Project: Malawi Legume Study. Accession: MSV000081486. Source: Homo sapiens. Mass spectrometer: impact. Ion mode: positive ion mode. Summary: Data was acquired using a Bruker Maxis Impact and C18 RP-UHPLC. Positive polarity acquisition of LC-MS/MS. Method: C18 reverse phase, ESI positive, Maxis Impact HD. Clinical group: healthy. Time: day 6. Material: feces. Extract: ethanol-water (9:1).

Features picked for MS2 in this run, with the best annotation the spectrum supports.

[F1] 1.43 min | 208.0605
strong (>30%): 162.055 [C9H8NO2+ (CH2O2 lost)] 190.051 [C10H8NO3+ (H2O lost)]
medium (5-30%): 148.040 [C8H6NO2+ (C2H4O2 lost)] 163.057 208.062 [precursor]
weak (<5%): 116.047 134.058 144.044 [C9H6NO+ (CH2O2 + H2O lost)] 183.029 191.052 196.037
Annotation?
Ion C10H10NO4+, likely [M+H]+ of C10H9NO4; structure open. (p = 0.97).
Ranked candidates for C10H9NO4 [M+H]+: 2-(6-hydroxy-2-oxo-1,3-dihydroindol-3-yl)acetic acid, O=C(O)CC1C(=O)Nc2cc(O)ccc21: 0.08; 2-(7-hydroxy-2-oxo-1,3-dihydroindol-3-yl)acetic acid, O=C(O)CC1C(=O)Nc2c(O)cccc21: 0.07; 2-(5-hydroxy-2-oxo-1,3-dihydroindol-3-yl)acetic acid, O=C(O)CC1C(=O)Nc2ccc(O)cc21 (in silico): 0.05; none of these: 0.80

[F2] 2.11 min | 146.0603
strong (>30%): 146.060 [precursor]
medium (5-30%): 128.049 [C9H6N+ (H2O lost)]
weak (<5%): 91.054 [C7H7+ (C2HNO lost)] 104.049 [C7H6N+ (C2H2O lost)] 115.143 118.068 122.017 127.039 128.107 129.053 136.902
What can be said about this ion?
Composition C9H8NO+; not identified further. Possibly formed in the source. (p = 1.00)

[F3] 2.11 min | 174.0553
strong (>30%): 146.059 [C9H8NO+ (CO lost)]
medium (5-30%): 84.959 88.969 102.056 109.022 122.023 [C6H4NO2+ (C4H4 lost)] 127.059 128.047 132.003 132.040 146.036 149.017 150.014 150.096 151.016 151.940 171.970
weak (<5%): 148.978
What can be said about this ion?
Composition C10H8NO2+; not identified further. (p = 1.00).
Ranked candidates: (2-oxo-2,3-dihydro-1H-indol-3-yl)acetic acid, O=C(O)CC1C(O)=Nc2ccccc21 as [M+H-H2O]+: 0.09; N-Phenylmaleimide, O=C1C=CC(=O)N1c1ccccc1 as [M+H]+: 0.04; none of these: 0.87

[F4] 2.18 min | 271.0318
strong (>30%): 156.011 [C6H6NO2S+ (piece *S(=O)(=O)c1ccc(N)cc1)] 271.032 [precursor]
medium (5-30%): 92.049 [C6H6N+ (piece *c1ccc(N)cc1)] 108.045 [C6H6NO+ (C3H5N3OS2 lost)] 157.014
weak (<5%): 116.027 158.007
Best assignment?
[M+H]+ of C9H10N4O2S2: sulfamethizole, Cc1nnc(NS(=O)(=O)c2ccc(N)cc2)s1. (p = 0.94).
Ranked candidates for C9H10N4O2S2 [M+H]+: sulfamethizole, Cc1nnc(NS(=O)(=O)c2ccc(N)cc2)s1: 0.94; none of these: 0.06

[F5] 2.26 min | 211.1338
strong (>30%): 133.101 [C10H13+ (C2H6O3 lost)] 151.111 [C10H15O+ (C2H4O2 lost)] 211.134 [precursor]
medium (5-30%): 84.947 93.069 [C7H9+ (C5H10O3 lost)] 98.018 105.031 105.070 [C8H9+ (C4H10O3 lost)] 109.064 [C7H9O+ (C5H10O2 lost)] 119.085 [C9H11+ (C3H8O3 lost)] 134.105 137.052 141.058 149.064 149.096 [C10H13O+ (C2H6O2 lost)] 165.032 165.130 [C11H17O+ (CH2O2 lost)] 193.122 [C12H17O2+ (H2O lost)]
Identity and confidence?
Composition C12H19O3+; not identified further. (p = 1.00).
Ranked candidates for C12H18O3 [M+H]+: Jasmonic acid, CCC=CCC1C(=O)CCC1CC(=O)O: 0.11; Botryosphaerinone, CCC=CCC1CC(=O)CC1CC(=O)O: 0.05; CCC=CCC1=C(O)CCC1CC(=O)O: 0.05; 2-(3-oxo-2-pent-4-enylcyclopentyl)acetic acid, C=CCCCC1C(=O)CCC1CC(=O)O: 0.05; none of these: 0.74

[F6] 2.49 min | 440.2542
strong (>30%): 206.118 [C12H16NO2+] 294.217 [C16H28N3O2+ (C9H6O2 lost)] 440.254 [precursor]
medium (5-30%): 119.049 [C8H7O+] 147.046 [C9H7O2+] 277.196 295.225
weak (<5%): 148.049 205.129 207.119 223.142 274.162 [C20H20N+ (C5H14N2O4 lost)] 279.198 325.178 [C21H25O3+ (C4H9N3O lost)] 403.273 418.352 430.181 438.242
What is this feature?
Ion C25H34N3O4+, likely [M+H]+ of C25H33N3O4; structure open. Class: Cinnamic acids and derivatives. (p = 0.95).
Ranked candidates for C25H33N3O4 [M+H]+: NCCCCN(CCCNC(=O)CCc1ccc(O)cc1)C(=O)C=Cc1ccc(O)cc1 (in silico): 0.13; O=C(C=Cc1ccc(O)cc1)NCCCCNCCCNC(=O)CCc1ccc(O)cc1 (in silico): 0.09; none of these: 0.78

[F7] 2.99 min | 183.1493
strong (>30%): 156.138 [C9H18NO+ (HCN lost)] 183.150 [precursor]
medium (5-30%): 85.067 [C5H9O+ (C5H10N2 lost)] 113.964 131.977 141.961 159.973
weak (<5%): 79.021 81.068 98.098 116.993 123.042 140.058 141.945 160.059 162.003 173.074 176.973
What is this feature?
Ion C10H19N2O+, likely [M+H]+ of C10H18N2O; structure open. (p = 0.92).
Ranked candidates for C10H18N2O [M+H]+: 2-methyl-2-(oxolan-2-ylmethylamino)butanenitrile, CCC(C)(C#N)NCC1CCCO1: 0.04; 2-(oxolan-2-ylmethylamino)pentanenitrile, CCCC(C#N)NCC1CCCO1: 0.03; CN(CC1CCCO1)C(C)(C)C#N: 0.03; none of these: 0.90

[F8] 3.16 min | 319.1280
strong (>30%): 188.071 [C11H10NO2+ (C5H9NO3 lost)] 256.099 [C15H14NO3+ (CH5NO2 lost)] 302.104 [C16H16NO5+ (NH3 lost)] 303.105 319.128 [precursor]
medium (5-30%): 138.060 149.058 [C4H9N2O4+ (C12H10O lost)] 150.062 166.048 168.082 [C12H10N+ (C4H9NO5 lost)] 186.091 [C12H12NO+ (C4H7NO4 lost)] 189.067 [C10H9N2O2+ (C6H10O3 lost)] 200.110 [C13H14NO+ (C3H5NO4 lost)] 214.086 [C13H12NO2+ (C3H7NO3 lost)] 228.102 [C14H14NO2+ (C2H5NO3 lost)] 257.103 274.111 [C15H16NO4+ (CH3NO lost)] 284.098
Identity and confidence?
Composition C16H19N2O5+; not identified further. (p = 0.98)

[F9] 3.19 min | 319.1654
strong (>30%): 148.076 [C9H10NO+ (C8H13NO3 lost)] 166.088 [C9H12NO2+ (C8H11NO2 lost)] 194.082 [C10H12NO3+ (C7H11NO lost)] 273.160 [C16H21N2O2+ (CH2O2 lost)] 301.156 [C17H21N2O3+ (H2O lost)] 319.168 [precursor]
medium (5-30%): 124.076 [C7H10NO+ (C10H13NO3 lost)] 135.068 138.088 149.080 167.090 195.085 259.140 273.130 291.174 [C16H23N2O3+ (CO lost)] 302.100 302.154 304.120
Best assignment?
Ion C17H23N2O4+, likely [M+H]+ of C17H22N2O4; structure open. (p = 0.93)

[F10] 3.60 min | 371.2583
strong (>30%): 353.249 [C24H33O2+ (H2O lost)] 371.259 [precursor]
medium (5-30%): 119.086 [C9H11+] 133.102 [C10H13+] 145.100 157.103 [C12H13+] 159.119 [C12H15+] 169.097 172.121 183.116 187.149 [C14H19+ (C10H16O3 lost)] 197.134 [C15H17+ (C9H18O3 lost)] 211.158 213.163 [C16H21+ (C8H14O3 lost)] 225.167 [C17H21+ (C7H14O3 lost)] 252.191 253.194 [C19H25+ (C5H10O3 lost)] 354.252
Identity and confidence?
Composition C24H35O3+; not identified further. (p = 0.99)

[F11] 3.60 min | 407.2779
strong (>30%): 353.247 [C24H33O2+ (3 H2O lost)] 371.261 [C24H35O3+ (2 H2O lost)]
medium (5-30%): 145.104 [C11H13+] 169.103 [C13H13+] 171.117 [C13H15+] 211.151 [C16H19+ (C8H20O5 lost)] 239.076 286.160 289.098 290.135 307.240 325.224 326.253 335.238 [C24H31O+ (H8O4 lost)] 336.246 372.263 389.271 [C24H37O4+ (H2O lost)] 407.274
What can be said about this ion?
Composition C24H39O5+; not identified further. Class: Steroids and steroid derivatives. (p = 0.97)

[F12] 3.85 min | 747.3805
strong (>30%): 355.263 [C24H35O2+] 373.275 [C24H37O3+]
medium (5-30%): 241.198 [C18H25+] 313.213 355.221 356.266 357.266 374.281 375.277 391.285 [C24H39O4+] 466.012 545.410
weak (<5%): 213.161 227.142 259.169 [C17H23O2+] 409.297 [C24H41O5+] 567.334 [C34H47O7+ (C2H12O9 lost)] 747.374
Which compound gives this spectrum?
Ion C36H59O16+, likely [M+H]+ of C36H58O16; structure open. (p = 0.95).
Ranked candidates for C36H58O16 [M+H]+: CC(CCC(=O)O)C1CCC2C3C(O)CC4CC(OC5OC(C(=O)O)C(OC6OC(CO)C(O)C(O)C6O)C(O)C5O)CCC4(C)C3CC(O)C12C (in silico): 0.09; CC(CCC(=O)O)C1CCC2C3C(O)CC4CC(OC5OC(C(=O)O)C(O)C(OC6OC(CO)C(O)C(O)C6O)C5O)CCC4(C)C3CC(O)C12C (in silico): 0.07; none of these: 0.84

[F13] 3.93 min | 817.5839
strong (>30%): 355.264 [C24H35O2+] 356.266 373.273 [C24H37O3+]
medium (5-30%): 161.127 199.147 [C15H19+] 213.163 [C16H21+] 337.254 [C24H33O+] 374.272 391.286 [C24H39O4+] 799.572 [C48H79O9+ (H2O lost)] 817.575
weak (<5%): 147.116 189.126 245.161 261.183 319.241 [C24H31+] 375.279 392.288
What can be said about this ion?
Composition C48H81O10+; not identified further. Class: Steroids and steroid derivatives. (p = 1.00).
Ranked candidates for C24H40O5 [2M+H]+: cholic acid, CC(CCC(=O)O)C1CCC2C3C(O)CC4CC(O)CCC4(C)C3CC(O)C12C: 0.30; none of these: 0.70

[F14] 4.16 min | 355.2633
strong (>30%): 355.263 [precursor]
medium (5-30%): 81.070 [C6H9+] 105.070 [C8H9+] 109.102 [C8H13+] 121.101 [C9H13+] 143.085 [C11H11+] 145.102 [C11H13+] 147.116 [C11H15+] 159.116 161.133 [C12H17+ (C12H18O2 lost)] 235.166 247.174 337.247
weak (<5%): 119.086 [C9H11+] 149.096 [C10H13O+] 199.147 [C15H19+ (C9H16O2 lost)] 233.148 319.235
Best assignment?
Composition C24H35O2+; not identified further. Class: Steroids and steroid derivatives. (p = 0.94)

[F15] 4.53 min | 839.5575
strong (>30%): 431.273
medium (5-30%): 355.260 [C22H36NaO2+] 356.264 373.270 [C22H38NaO3+] 374.276 432.277 449.282 839.558
weak (<5%): 357.265 426.319 427.321 433.280 465.249 632.411 632.908 818.579 819.582
What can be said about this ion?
Composition C48H80NaO10+; not identified further. Class: Steroids and steroid derivatives. (p = 1.00)

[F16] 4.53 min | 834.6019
strong (>30%): 355.261 [C24H35O2+] 373.271 426.319 431.274 [C33H35+]
medium (5-30%): 356.264 374.275 427.321 432.276 449.287 [C33H37O+] 465.248 [C25H37O8+] 632.408 817.574 818.576 [C47H80NO10+ (CH4 lost)]
weak (<5%): 213.161 245.152 337.248 391.282 632.913
Annotation?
Composition C48H84NO10+; not identified further. (p = 0.97)

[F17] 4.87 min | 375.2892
strong (>30%): 357.280 [C24H37O2+ (H2O lost)]
medium (5-30%): 121.099 135.116 185.136 213.158 261.185 [C17H25O2+ (C7H14O lost)] 355.267 358.280 373.267
weak (<5%): 81.070 [C6H9+] 109.104 119.083 147.120 161.140 187.149 195.139 235.169 [C15H23O2+ (C9H16O lost)] 339.267
Which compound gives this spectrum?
Composition C24H39O3+; not identified further. Class: Steroids and steroid derivatives. (p = 1.00)

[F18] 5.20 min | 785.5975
strong (>30%): 357.282 [C24H37O2+]
medium (5-30%): 358.285 375.292 [C24H39O3+]
weak (<5%): 161.135 163.150 175.148 195.142 215.181 247.170 275.203 339.272 359.287 376.297 393.299
Annotation?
Composition C48H81O8+; not identified further. (p = 1.00).
Ranked candidates for C24H40O4 [2M+H]+: ChenoDeoxyCholic acid, CC(CCC(=O)O)C1CCC2C3C(O)CC4CC(O)CCC4(C)C3CCC12C: 0.30; Hyodeoxycholic acid, CC(CCC(=O)O)C1CCC2C3CC(O)C4CC(O)CCC4(C)C3CCC12C: 0.06; none of these: 0.64

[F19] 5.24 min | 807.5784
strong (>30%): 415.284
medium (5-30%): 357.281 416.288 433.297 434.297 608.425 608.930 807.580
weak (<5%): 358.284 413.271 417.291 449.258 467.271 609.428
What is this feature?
Composition C48H80NaO8+; not identified further. (p = 1.00)

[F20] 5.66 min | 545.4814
strong (>30%): 255.233 [C16H31O2+]
medium (5-30%): 219.212 [C16H27+] 237.224 [C16H29O+] 256.238
weak (<5%): 115.077 125.097 135.119 143.108 149.132 [C11H17+] 153.127 157.123 167.146 181.160 185.154 199.166 220.216 238.225 257.241
Identity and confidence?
Composition C32H65O6+; not identified further. Class: Fatty Acyls. (p = 0.99)

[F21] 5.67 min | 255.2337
strong (>30%): 83.086 [C6H11+ (C10H20O2 lost)] 149.133 153.128 [C10H17O+ (C6H14O lost)] 163.150 167.144 [C11H19O+ (C5H12O lost)] 219.212 [C16H27+ (2 H2O lost)] 237.223 [C16H29O+ (H2O lost)]
medium (5-30%): 81.071 [C6H9+ (C10H22O2 lost)] 85.102 [C6H13+ (C10H18O2 lost)] 97.102 [C7H13+ (C9H18O2 lost)] 109.101 [C8H13+ (C8H18O2 lost)] 111.082 [C7H11O+ (C9H20O lost)] 121.102 [C9H13+ (C7H18O2 lost)] 125.097 [C8H13O+ (C8H18O lost)] 135.117 [C10H15+ (C6H16O2 lost)] 139.113 [C9H15O+ (C7H16O lost)] 181.159 [C12H21O+ (C4H10O lost)] 255.238
What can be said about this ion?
Composition C16H31O2+; not identified further. (p = 1.00)

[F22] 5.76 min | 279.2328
strong (>30%): 95.086 [C7H11+ (C11H20O2 lost)] 279.236 [precursor]
medium (5-30%): 81.070 [C6H9+ (C12H22O2 lost)] 83.086 [C6H11+ (C12H20O2 lost)] 109.102 [C8H13+ (C10H18O2 lost)] 121.103 [C9H13+ (C9H18O2 lost)] 123.118 [C9H15+ (C9H16O2 lost)] 133.100 137.068 137.134 [C10H17+ (C8H14O2 lost)] 145.107 161.135 167.106 [C10H15O2+ (C8H16 lost)] 177.134 181.123 [C11H17O2+ (C7H14 lost)] 195.143 223.173 [C14H23O2+ (C4H8 lost)] 261.223 [C18H29O+ (H2O lost)]
What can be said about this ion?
Composition C18H31O2+; not identified further. (p = 1.00)

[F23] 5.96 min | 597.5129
strong (>30%): 263.239 [C18H31O+] 281.250 [C18H33O2+]
medium (5-30%): 83.086 [C6H11+] 97.102 [C7H13+] 111.117 [C8H15+] 125.134 [C9H17+] 139.148 [C10H19+] 147.117 [C11H15+] 165.130 [C11H17O+] 169.123 [C10H17O2+] 179.143 [C12H19O+] 193.158 [C13H21O+] 197.152 211.171 [C13H23O2+] 225.187 [C14H25O2+] 245.228 [C18H29+] 264.241 282.254
Which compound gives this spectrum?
Composition C36H69O6+; not identified further. Class: Fatty Acyls. (p = 0.99)

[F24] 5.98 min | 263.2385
strong (>30%): 263.239 [precursor]
medium (5-30%): 81.069 [C6H9+ (C12H22O lost)] 95.086 [C7H11+ (C11H20O lost)] 109.102 [C8H13+ (C10H18O lost)] 119.089 121.100 [C9H13+ (C9H18O lost)] 123.119 [C9H15+ (C9H16O lost)] 133.107 165.164 [C12H21+ (C6H10O lost)] 219.214 [C16H27+ (C2H4O lost)] 245.226 [C18H29+ (H2O lost)] 246.233
weak (<5%): 96.089 111.080 [C7H11O+ (C11H20 lost)] 127.111 [C8H15O+ (C10H16 lost)] 135.119 [C10H15+ (C8H16O lost)] 147.121 175.124
Which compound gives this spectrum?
Composition C18H31O+; not identified further. (p = 0.92)

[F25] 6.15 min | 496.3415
strong (>30%): 184.075 496.343 [precursor]
medium (5-30%): 104.107 [C5H14NO+] 125.000 [C2H6O4P+] 185.079 313.274 [C19H37O3+ (C5H14NO4P lost)]
weak (<5%): 86.096 [C5H12N+] 87.098 105.110 106.112 140.067 184.020 310.172 372.221 433.271 451.278 452.278 478.337 [C24H49NO6P+ (H2O lost)]
Best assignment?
Composition C24H51NO7P+; not identified further. Class: Glycerophospholipids. (p = 0.99)

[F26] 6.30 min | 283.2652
strong (>30%): 83.086 [C6H11+] 85.102 [C6H13+ (C12H22O2 lost)] 97.102 [C7H13+ (C11H22O2 lost)] 139.112 [C9H15O+ (C9H20O lost)] 149.134 [C11H17+ (C7H18O2 lost)] 247.245 [C18H31+ (2 H2O lost)] 265.254 [C18H33O+ (H2O lost)]
medium (5-30%): 95.086 [C7H11+ (C11H24O2 lost)] 111.081 [C7H11O+ (C11H24O lost)] 121.102 [C9H13+ (C9H22O2 lost)] 125.097 [C8H13O+ (C10H22O lost)] 135.118 [C10H15+ (C8H20O2 lost)] 153.129 [C10H17O+ (C8H18O lost)] 163.149 167.144 [C11H19O+ (C7H16O lost)] 177.165 181.160 [C12H21O+ (C6H14O lost)] 283.267 [precursor]
Identity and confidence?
Composition C18H35O2+; not identified further. Class: Fatty Acyls. (p = 1.00)

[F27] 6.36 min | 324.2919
strong (>30%): 324.291 [precursor]
medium (5-30%): 81.071 [C6H9+] 95.087 [C7H11+] 265.254 [C18H33O+ (C2H5NO lost)] 283.266 [C18H35O2+ (C2H3N lost)] 306.283 [C20H36NO+ (H2O lost)] 307.267 [C20H35O2+ (NH3 lost)]
weak (<5%): 83.085 [C6H11+] 109.102 [C8H13+] 111.116 [C8H15+] 119.086 [C9H11+] 121.102 [C9H13+] 135.117 [C10H15+ (C10H23NO2 lost)] 167.143 [C11H19O+ (C9H19NO lost)] 245.229 [C18H29+ (C2H9NO2 lost)] 247.246 [C18H31+ (C2H7NO2 lost)] 263.240 [C18H31O+ (C2H7NO lost)] 284.269
Identity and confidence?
Composition C20H38NO2+; not identified further. (p = 1.00)

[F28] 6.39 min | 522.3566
strong (>30%): 104.108 [C5H14NO+] 184.075 522.359 [precursor]
medium (5-30%): 143.127 185.092 339.218 339.299 341.315 504.342 520.336
weak (<5%): 124.936 236.082 281.169 340.293 413.963 415.191 432.152 466.816
Which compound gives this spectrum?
Composition C26H53NO7P+; not identified further. (p = 0.98)

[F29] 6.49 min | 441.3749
strong (>30%): 203.181 [C15H23+] 423.366 [C30H47O+ (H2O lost)] 424.375 441.374 [precursor]
medium (5-30%): 107.087 [C8H11+] 109.100 [C8H13+] 121.102 [C9H13+] 140.070 147.116 [C11H15+] 159.119 [C12H15+] 161.134 [C12H17+] 163.148 [C12H19+] 175.149 [C13H19+] 177.164 [C13H21+] 215.182 [C16H23+] 221.193 [C15H25O+] 229.197 [C17H25+] 247.211
Best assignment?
Composition C30H49O2+; not identified further. Class: Prenol lipids. (p = 0.99)
